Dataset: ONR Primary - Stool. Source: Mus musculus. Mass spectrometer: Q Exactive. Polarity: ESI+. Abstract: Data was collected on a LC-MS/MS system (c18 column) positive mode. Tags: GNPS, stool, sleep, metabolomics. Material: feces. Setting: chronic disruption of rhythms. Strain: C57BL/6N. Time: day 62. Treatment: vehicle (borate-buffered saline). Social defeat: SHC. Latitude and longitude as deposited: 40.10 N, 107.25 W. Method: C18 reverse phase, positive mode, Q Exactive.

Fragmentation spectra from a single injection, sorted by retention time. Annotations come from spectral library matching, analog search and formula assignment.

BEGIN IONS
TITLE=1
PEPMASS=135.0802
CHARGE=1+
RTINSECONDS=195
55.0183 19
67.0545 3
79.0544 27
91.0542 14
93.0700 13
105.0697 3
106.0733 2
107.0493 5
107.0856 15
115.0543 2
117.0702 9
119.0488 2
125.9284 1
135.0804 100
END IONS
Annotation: Composition C9H11O+; not identified further. Estimated probability 0.99.
Peak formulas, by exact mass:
135.0804 C9H11O+ precursor
119.0488 C8H7O+ loss of CH4
117.0702 C9H9+ loss of H2O
107.0856 C8H11+ loss of CO
107.0493 C7H7O+ loss of C2H4
105.0697 C8H9+ loss of CH2O
93.0700 C7H9+ loss of C2H2O
91.0542 C7H7+ loss of C2H4O
79.0544 C6H7+ loss of C3H4O
67.0545 C5H7+ loss of C4H4O
55.0183 C3H3O+ loss of C6H8

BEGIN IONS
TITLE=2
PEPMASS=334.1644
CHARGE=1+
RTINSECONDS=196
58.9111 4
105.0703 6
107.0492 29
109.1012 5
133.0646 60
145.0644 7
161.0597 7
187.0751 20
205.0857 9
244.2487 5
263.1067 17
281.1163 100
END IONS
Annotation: Composition C18H24NO5+; not identified further. Estimated probability 1.00.
Peak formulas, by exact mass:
281.1163 C18H17O3+ loss of 2 H2O + NH3
263.1067 C18H15O2+ loss of H9NO3
205.0857 C12H13O3+ loss of C6H11NO2
187.0751 C12H11O2+ loss of C6H13NO3
161.0597 C10H9O2+ loss of C8H15NO3
145.0644 C10H9O+ loss of C8H15NO4
133.0646 C9H9O+
109.1012 C8H13+
107.0492 C7H7O+
105.0703 C8H9+

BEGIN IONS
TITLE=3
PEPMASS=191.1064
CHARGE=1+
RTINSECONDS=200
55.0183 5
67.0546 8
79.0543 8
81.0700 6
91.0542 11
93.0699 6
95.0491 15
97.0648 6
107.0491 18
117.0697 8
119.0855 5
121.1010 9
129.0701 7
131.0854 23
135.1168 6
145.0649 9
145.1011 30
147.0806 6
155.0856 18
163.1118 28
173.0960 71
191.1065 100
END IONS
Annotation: Composition C12H15O2+; not identified further. Estimated probability 1.00.
Peak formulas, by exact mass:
191.1065 C12H15O2+ precursor
173.0960 C12H13O+ loss of H2O
163.1118 C11H15O+ loss of CO
155.0856 C12H11+ loss of 2 H2O
147.0806 C10H11O+ loss of C2H4O
145.1011 C11H13+ loss of CH2O2
145.0649 C10H9O+ loss of C2H6O
135.1168 C10H15+ loss of C2O2
131.0854 C10H11+ loss of C2H4O2
129.0701 C10H9+ loss of C2H6O2
121.1010 C9H13+ loss of C3H2O2
119.0855 C9H11+ loss of C3H4O2
117.0697 C9H9+ loss of C3H6O2
107.0491 C7H7O+ loss of C5H8O
97.0648 C6H9O+ loss of C6H6O
95.0491 C6H7O+ loss of C6H8O
93.0699 C7H9+ loss of C5H6O2
91.0542 C7H7+ loss of C5H8O2
81.0700 C6H9+ loss of C6H6O2
79.0543 C6H7+ loss of C6H8O2
67.0546 C5H7+ loss of C7H8O2
55.0183 C3H3O+ loss of C9H12O
Chance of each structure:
CCC=Cc1oc(O)c2c1CCC=C2 as [M+H]+: 0.09
O=C1CC2CCC(=O)C2CC=CCCO1 as [M+H-H2O]+: 0.05
O=C(O)CCCCCCC1=CC=CC1=O as [M+H-H2O]+ (in silico): 0.04
none of these: 0.82

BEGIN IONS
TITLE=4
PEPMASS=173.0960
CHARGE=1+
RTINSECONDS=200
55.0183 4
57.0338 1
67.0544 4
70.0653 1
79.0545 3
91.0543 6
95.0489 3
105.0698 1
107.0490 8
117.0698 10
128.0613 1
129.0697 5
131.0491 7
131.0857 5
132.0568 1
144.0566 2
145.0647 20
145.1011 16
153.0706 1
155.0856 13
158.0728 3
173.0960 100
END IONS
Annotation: Composition C12H13O+; not identified further. Estimated probability 1.00. Possibly an in-source product of 3.
Peak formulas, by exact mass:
173.0960 C12H13O+ precursor
158.0728 C11H10O+•
155.0856 C12H11+ loss of H2O
145.1011 C11H13+ loss of CO
145.0647 C10H9O+ loss of C2H4
144.0566 C10H8O+•
131.0857 C10H11+ loss of C2H2O
131.0491 C9H7O+ loss of C3H6
129.0697 C10H9+ loss of C2H4O
117.0698 C9H9+ loss of C3H4O
107.0490 C7H7O+ loss of C5H6
105.0698 C8H9+ loss of C4H4O
95.0489 C6H7O+ loss of C6H6
91.0543 C7H7+ loss of C5H6O
79.0545 C6H7+ loss of C6H6O
67.0544 C5H7+ loss of C7H6O
55.0183 C3H3O+ loss of C9H10

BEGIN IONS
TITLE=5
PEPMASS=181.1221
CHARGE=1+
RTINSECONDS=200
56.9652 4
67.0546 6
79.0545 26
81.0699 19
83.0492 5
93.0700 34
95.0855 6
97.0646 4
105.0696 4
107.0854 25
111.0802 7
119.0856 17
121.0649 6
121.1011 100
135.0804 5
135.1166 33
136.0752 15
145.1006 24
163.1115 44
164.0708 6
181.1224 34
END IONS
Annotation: C11H17O2+; most likely C11H16O2 as [M+H]+. No structure assigned. Estimated probability 0.88.
Peak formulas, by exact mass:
181.1224 C11H17O2+ precursor
163.1115 C11H15O+ loss of H2O
145.1006 C11H13+ loss of 2 H2O
135.1166 C10H15+ loss of CH2O2
135.0804 C9H11O+ loss of C2H6O
121.1011 C9H13+ loss of C2H4O2
121.0649 C8H9O+ loss of C3H8O
119.0856 C9H11+ loss of C2H6O2
111.0802 C7H11O+ loss of C4H6O
107.0854 C8H11+ loss of C3H6O2
97.0646 C6H9O+ loss of C5H8O
95.0855 C7H11+ loss of C4H6O2
93.0700 C7H9+ loss of C4H8O2
83.0492 C5H7O+ loss of C6H10O
81.0699 C6H9+ loss of C5H8O2
79.0545 C6H7+ loss of C5H10O2
67.0546 C5H7+ loss of C6H10O2

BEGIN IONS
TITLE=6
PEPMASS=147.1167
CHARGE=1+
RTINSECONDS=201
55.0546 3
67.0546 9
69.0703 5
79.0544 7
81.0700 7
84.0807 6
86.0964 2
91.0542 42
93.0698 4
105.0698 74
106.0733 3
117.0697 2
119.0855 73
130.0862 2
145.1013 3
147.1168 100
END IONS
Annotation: Composition C11H15+; not identified further. Estimated probability 1.00.
Peak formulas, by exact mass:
147.1168 C11H15+ precursor
119.0855 C9H11+ loss of C2H4
105.0698 C8H9+ loss of C3H6
93.0698 C7H9+ loss of C4H6
91.0542 C7H7+ loss of C4H8
81.0700 C6H9+ loss of C5H6
79.0544 C6H7+ loss of C5H8
69.0703 C5H9+ loss of C6H6
67.0546 C5H7+ loss of C6H8
55.0546 C4H7+ loss of C7H8

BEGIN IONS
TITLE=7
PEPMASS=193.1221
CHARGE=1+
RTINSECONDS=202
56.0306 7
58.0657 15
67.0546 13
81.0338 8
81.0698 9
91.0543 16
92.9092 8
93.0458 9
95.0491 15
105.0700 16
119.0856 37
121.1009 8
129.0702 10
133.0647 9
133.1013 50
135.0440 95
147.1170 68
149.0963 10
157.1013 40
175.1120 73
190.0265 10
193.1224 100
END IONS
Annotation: Composition C12H17O2+; not identified further. Estimated probability 1.00.
Peak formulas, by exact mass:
193.1224 C12H17O2+ precursor
175.1120 C12H15O+ loss of H2O
157.1013 C12H13+ loss of 2 H2O
149.0963 C10H13O+ loss of C2H4O
147.1170 C11H15+ loss of CH2O2
135.0440 C8H7O2+ loss of C4H10
133.1013 C10H13+ loss of C2H4O2
133.0647 C9H9O+ loss of C3H8O
129.0702 C10H9+ loss of C2H8O2
121.1009 C9H13+ loss of C3H4O2
119.0856 C9H11+ loss of C3H6O2
105.0700 C8H9+ loss of C4H8O2
95.0491 C6H7O+ loss of C6H10O
91.0543 C7H7+ loss of C5H10O2
81.0698 C6H9+ loss of C6H8O2
81.0338 C5H5O+ loss of C7H12O
67.0546 C5H7+ loss of C7H10O2

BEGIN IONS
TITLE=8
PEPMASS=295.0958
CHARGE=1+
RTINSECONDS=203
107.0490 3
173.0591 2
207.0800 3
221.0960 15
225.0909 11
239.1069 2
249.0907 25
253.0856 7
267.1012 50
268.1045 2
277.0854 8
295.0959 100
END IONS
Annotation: Composition C18H15O4+; not identified further. Estimated probability 1.00.
Peak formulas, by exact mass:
295.0959 C18H15O4+ precursor
277.0854 C18H13O3+ loss of H2O
267.1012 C17H15O3+ loss of CO
253.0856 C16H13O3+ loss of C2H2O
249.0907 C17H13O2+ loss of CH2O2
225.0909 C15H13O2+ loss of C3H2O2
221.0960 C16H13O+ loss of C2H2O3
207.0800 C15H11O+ loss of C3H4O3
107.0490 C7H7O+ loss of C11H8O3

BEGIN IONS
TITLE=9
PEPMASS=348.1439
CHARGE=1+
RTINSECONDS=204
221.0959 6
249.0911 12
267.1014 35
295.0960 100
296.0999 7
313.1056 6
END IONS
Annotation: Composition C18H22NO6+; not identified further. Estimated probability 0.99.
Peak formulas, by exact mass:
295.0960 C18H15O4+ loss of 2 H2O + NH3
267.1014 C17H15O3+ loss of CH7NO3
249.0911 C17H13O2+ loss of CH9NO4
221.0959 C16H13O+ loss of C2H9NO5

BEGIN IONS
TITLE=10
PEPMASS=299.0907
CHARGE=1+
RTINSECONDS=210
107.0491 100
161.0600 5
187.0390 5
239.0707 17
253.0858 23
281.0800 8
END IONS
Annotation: Composition C17H15O5+; not identified further. Estimated probability 1.00.
Peak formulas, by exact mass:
281.0800 C17H13O4+ loss of H2O
253.0858 C16H13O3+ loss of CH2O2
239.0707 C15H11O3+ loss of C2H4O2
187.0390 C11H7O3+ loss of C6H8O2
161.0600 C10H9O2+ loss of C7H6O3
107.0491 C7H7O+ loss of C10H8O4

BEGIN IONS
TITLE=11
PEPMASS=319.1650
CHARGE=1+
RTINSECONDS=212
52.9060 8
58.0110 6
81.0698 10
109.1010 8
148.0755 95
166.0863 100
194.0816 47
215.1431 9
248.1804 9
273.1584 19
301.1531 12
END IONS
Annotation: C17H23N2O4+; most likely C17H22N2O4 as [M+H]+. No structure assigned. Estimated probability 0.94.
Peak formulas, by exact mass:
215.1431 C15H19O+ loss of C2H4N2O3
194.0816 C10H12NO3+ loss of C7H11NO
166.0863 C9H12NO2+ loss of C8H11NO2
148.0755 C9H10NO+ loss of C8H13NO3
109.1010 C8H13+
81.0698 C6H9+

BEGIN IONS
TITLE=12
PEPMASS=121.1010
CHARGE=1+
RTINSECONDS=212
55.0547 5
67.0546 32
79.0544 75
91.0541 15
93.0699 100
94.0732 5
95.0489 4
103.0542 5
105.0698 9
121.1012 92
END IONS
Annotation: Composition C9H13+; not identified further. Estimated probability 1.00.
Peak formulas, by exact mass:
121.1012 C9H13+ precursor
105.0698 C8H9+ loss of CH4
93.0699 C7H9+ loss of C2H4
91.0541 C7H7+ loss of C2H6
79.0544 C6H7+ loss of C3H6
67.0546 C5H7+ loss of C4H6
55.0547 C4H7+ loss of C5H6

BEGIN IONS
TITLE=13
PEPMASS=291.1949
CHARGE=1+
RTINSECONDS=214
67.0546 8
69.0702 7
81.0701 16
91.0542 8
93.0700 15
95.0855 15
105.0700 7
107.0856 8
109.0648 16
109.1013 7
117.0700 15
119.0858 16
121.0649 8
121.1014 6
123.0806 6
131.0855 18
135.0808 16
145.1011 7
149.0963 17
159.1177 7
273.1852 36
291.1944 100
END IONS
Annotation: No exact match. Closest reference: FA 18:2;O3 ([M+H-2H2O]+ 293.2111), shifted by -2.0157 (-H2). Ion formula C18H27O3+. The link is tentative.
Peak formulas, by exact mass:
291.1944 C18H27O3+ precursor
273.1852 C18H25O2+ loss of H2O
159.1177 C12H15+ loss of C6H12O3
149.0963 C10H13O+ loss of C8H14O2
145.1011 C11H13+ loss of C7H14O3
135.0808 C9H11O+ loss of C9H16O2
131.0855 C10H11+ loss of C8H16O3
123.0806 C8H11O+ loss of C10H16O2
121.1014 C9H13+ loss of C9H14O3
121.0649 C8H9O+ loss of C10H18O2
119.0858 C9H11+ loss of C9H16O3
117.0700 C9H9+ loss of C9H18O3
109.1013 C8H13+ loss of C10H14O3
109.0648 C7H9O+ loss of C11H18O2
107.0856 C8H11+ loss of C10H16O3
105.0700 C8H9+ loss of C10H18O3
95.0855 C7H11+ loss of C11H16O3
93.0700 C7H9+ loss of C11H18O3
91.0542 C7H7+
81.0701 C6H9+
69.0702 C5H9+
67.0546 C5H7+

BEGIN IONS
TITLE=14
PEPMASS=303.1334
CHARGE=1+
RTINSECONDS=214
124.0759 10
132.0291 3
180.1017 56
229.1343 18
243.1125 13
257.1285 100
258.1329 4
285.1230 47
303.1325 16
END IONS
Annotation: C16H19N2O4+; most likely C16H18N2O4 as [M+H]+. No structure assigned. Estimated probability 0.92.
Peak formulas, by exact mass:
303.1325 C16H19N2O4+ precursor
285.1230 C16H17N2O3+ loss of H2O
257.1285 C15H17N2O2+ loss of CH2O2
243.1125 C14H15N2O2+ loss of C2H4O2
229.1343 C14H17N2O+ loss of C2H2O3
180.1017 C10H14NO2+ loss of C6H5NO2
124.0759 C7H10NO+ loss of C9H9NO3
Chance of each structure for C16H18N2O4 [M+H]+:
C=CC1=C(C)C(=CC2=C(C)C(CCC(=O)O)C(=O)N2)NC1=O: 0.17
none of these: 0.83

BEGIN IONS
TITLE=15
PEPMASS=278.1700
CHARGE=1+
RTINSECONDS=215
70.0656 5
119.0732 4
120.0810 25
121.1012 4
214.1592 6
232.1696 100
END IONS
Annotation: No confident match or formula.

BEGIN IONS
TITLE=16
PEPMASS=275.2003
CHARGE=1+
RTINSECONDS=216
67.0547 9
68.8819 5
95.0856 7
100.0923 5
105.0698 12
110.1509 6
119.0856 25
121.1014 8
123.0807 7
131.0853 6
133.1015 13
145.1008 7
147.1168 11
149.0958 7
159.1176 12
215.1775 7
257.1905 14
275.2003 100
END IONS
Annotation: Composition C18H27O2+; not identified further. Estimated probability 1.00.
Peak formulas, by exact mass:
275.2003 C18H27O2+ precursor
257.1905 C18H25O+ loss of H2O
159.1176 C12H15+ loss of C6H12O2
149.0958 C10H13O+ loss of C8H14O
147.1168 C11H15+ loss of C7H12O2
145.1008 C11H13+ loss of C7H14O2
133.1015 C10H13+ loss of C8H14O2
131.0853 C10H11+ loss of C8H16O2
123.0807 C8H11O+ loss of C10H16O
121.1014 C9H13+ loss of C9H14O2
119.0856 C9H11+ loss of C9H16O2
105.0698 C8H9+ loss of C10H18O2
95.0856 C7H11+ loss of C11H16O2
67.0547 C5H7+

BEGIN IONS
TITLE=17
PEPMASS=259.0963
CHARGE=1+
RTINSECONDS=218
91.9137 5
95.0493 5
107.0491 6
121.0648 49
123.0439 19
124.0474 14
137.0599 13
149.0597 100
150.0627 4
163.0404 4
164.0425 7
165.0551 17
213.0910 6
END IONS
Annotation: Best structure, with high confidence: O-Desmethylangolensin, CC(C(=O)c1ccc(O)cc1O)c1ccc(O)cc1 (C15H14O4, [M+H]+). Class: Stilbenes. Estimated probability 0.94.
Peak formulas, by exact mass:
213.0910 C14H13O2+ loss of CH2O2
165.0551 C9H9O3+ from *C(C)C(=O)c1ccc(O)cc1O
149.0597 C9H9O2+ from *C(=O)C(C)c1ccc(O)cc1
137.0599 C8H9O2+ loss of C7H6O2
123.0439 C7H7O2+ loss of C8H8O2
121.0648 C8H9O+ from *C(C)c1ccc(O)cc1
107.0491 C7H7O+ loss of C8H8O3
95.0493 C6H7O+ from *c1ccc(O)cc1
Chance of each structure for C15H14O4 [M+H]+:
O-Desmethylangolensin, CC(C(=O)c1ccc(O)cc1O)c1ccc(O)cc1: 0.94
none of these: 0.06

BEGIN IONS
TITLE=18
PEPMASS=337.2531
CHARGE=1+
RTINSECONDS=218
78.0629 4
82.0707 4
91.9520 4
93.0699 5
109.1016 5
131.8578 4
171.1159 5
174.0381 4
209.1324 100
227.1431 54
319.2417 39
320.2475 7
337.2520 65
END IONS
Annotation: Ion formula probably C24H33O+. Estimated probability 0.84.
Peak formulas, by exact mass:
337.2520 C24H33O+ precursor
319.2417 C24H31+ loss of H2O
227.1431 C16H19O+ loss of C8H14
209.1324 C16H17+ loss of C8H16O
171.1159 C13H15+ loss of C11H18O
109.1016 C8H13+
93.0699 C7H9+

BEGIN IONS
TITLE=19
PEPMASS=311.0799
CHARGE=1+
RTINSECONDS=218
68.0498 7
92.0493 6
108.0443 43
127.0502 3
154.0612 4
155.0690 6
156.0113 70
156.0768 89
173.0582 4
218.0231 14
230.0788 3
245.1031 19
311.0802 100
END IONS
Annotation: C12H14N4O4S, seen as [M+H]+. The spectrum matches Sulfadimethoxine, COc1cc(NS(=O)(=O)c2ccc(N)cc2)nc(OC)n1 (MSI level 2). Class: Benzenoids / Benzene and substituted derivatives.
Peak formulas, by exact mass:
311.0802 C12H15N4O4S+ precursor
245.1031 C12H13N4O2+ loss of H2O2S
218.0231 C6H8N3O4S+ from *S(=O)(=O)Nc1cc(OC)nc(OC)n1
156.0768 C6H10N3O2+ from *Nc1cc(OC)nc(OC)n1
156.0113 C6H6NO2S+ from *S(=O)(=O)c1ccc(N)cc1
154.0612 C6H8N3O2+ from *Nc1cc(OC)nc(OC)n1
127.0502 C5H7N2O2+ loss of C7H8N2O2S
108.0443 C6H6NO+
92.0493 C6H6N+ from *c1ccc(N)cc1

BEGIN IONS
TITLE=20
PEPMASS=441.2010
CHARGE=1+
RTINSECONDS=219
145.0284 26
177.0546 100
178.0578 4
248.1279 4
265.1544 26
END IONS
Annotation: Neutral formula C24H28N2O6 ([M+H]+); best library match Diferuloyl putrescine, SMILES COc1cc(C=CC(=O)NCCCCNC(=O)C=Cc2ccc(O)c(OC)c2)ccc1O.
Peak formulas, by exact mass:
265.1544 C14H21N2O3+ from *NCCCCNC(=O)C=Cc1ccc(O)c(OC)c1
248.1279 C14H18NO3+ from *CCCCNC(=O)C=Cc1ccc(O)c(OC)c1
177.0546 C10H9O3+ feruloyl acylium
145.0284 C9H5O2+

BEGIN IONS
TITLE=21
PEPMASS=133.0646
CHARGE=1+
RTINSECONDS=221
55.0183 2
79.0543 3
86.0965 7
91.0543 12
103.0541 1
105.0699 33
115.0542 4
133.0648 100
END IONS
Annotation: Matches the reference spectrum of cinnamaldehyde. Formula C9H8O, ion [M+H]+, structure O=CC=Cc1ccccc1. (Phenylpropanoids and polyketides > Cinnamaldehydes).
Peak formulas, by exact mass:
133.0648 C9H9O+ precursor
115.0542 C9H7+ loss of H2O
105.0699 C8H9+ loss of CO
103.0541 C8H7+ loss of CH2O
91.0543 C7H7+ benzyl/tropylium
79.0543 C6H7+ from *c1ccccc1
55.0183 C3H3O+ loss of C6H6

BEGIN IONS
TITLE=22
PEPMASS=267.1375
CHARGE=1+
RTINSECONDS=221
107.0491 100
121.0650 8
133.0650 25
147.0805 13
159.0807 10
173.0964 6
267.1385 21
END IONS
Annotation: Composition C18H19O2+; not identified further. Estimated probability 1.00.
Peak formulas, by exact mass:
267.1385 C18H19O2+ precursor
173.0964 C12H13O+ loss of C6H6O
159.0807 C11H11O+ loss of C7H8O
147.0805 C10H11O+ loss of C8H8O
133.0650 C9H9O+ loss of C9H10O
121.0650 C8H9O+ loss of C10H10O
107.0491 C7H7O+ loss of C11H12O

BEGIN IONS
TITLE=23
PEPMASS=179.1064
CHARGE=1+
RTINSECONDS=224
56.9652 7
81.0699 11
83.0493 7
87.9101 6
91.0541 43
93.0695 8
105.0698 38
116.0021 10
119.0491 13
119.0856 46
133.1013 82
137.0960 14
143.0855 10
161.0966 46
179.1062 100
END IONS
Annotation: C11H15O2+; most likely C11H14O2 as [M+H]+. No structure assigned. Estimated probability 0.75.
Peak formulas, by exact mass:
179.1062 C11H15O2+ precursor
161.0966 C11H13O+ loss of H2O
143.0855 C11H11+ loss of 2 H2O
137.0960 C9H13O+ loss of C2H2O
133.1013 C10H13+ loss of CH2O2
119.0856 C9H11+ loss of C2H4O2
119.0491 C8H7O+ loss of C3H8O
105.0698 C8H9+ loss of C3H6O2
93.0695 C7H9+ loss of C4H6O2
91.0541 C7H7+ loss of C4H8O2
83.0493 C5H7O+ loss of C6H8O
81.0699 C6H9+ loss of C5H6O2

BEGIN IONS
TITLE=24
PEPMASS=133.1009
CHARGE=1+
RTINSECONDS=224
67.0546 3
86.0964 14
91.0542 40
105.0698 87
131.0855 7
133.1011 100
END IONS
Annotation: Precursor ion composition C10H13+; no structure assigned. May be an in-source fragment of 23.
Peak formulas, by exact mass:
133.1011 C10H13+ precursor
105.0698 C8H9+ loss of C2H4
91.0542 C7H7+ loss of C3H6

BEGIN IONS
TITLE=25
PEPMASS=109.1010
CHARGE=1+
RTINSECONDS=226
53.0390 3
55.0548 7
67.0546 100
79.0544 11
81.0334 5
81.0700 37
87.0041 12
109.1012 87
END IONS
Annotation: Composition C8H13+; not identified further. Estimated probability 1.00.
Peak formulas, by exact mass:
109.1012 C8H13+ precursor
81.0700 C6H9+ loss of C2H4
79.0544 C6H7+ loss of C2H6
67.0546 C5H7+ loss of C3H6
55.0548 C4H7+ loss of C4H6
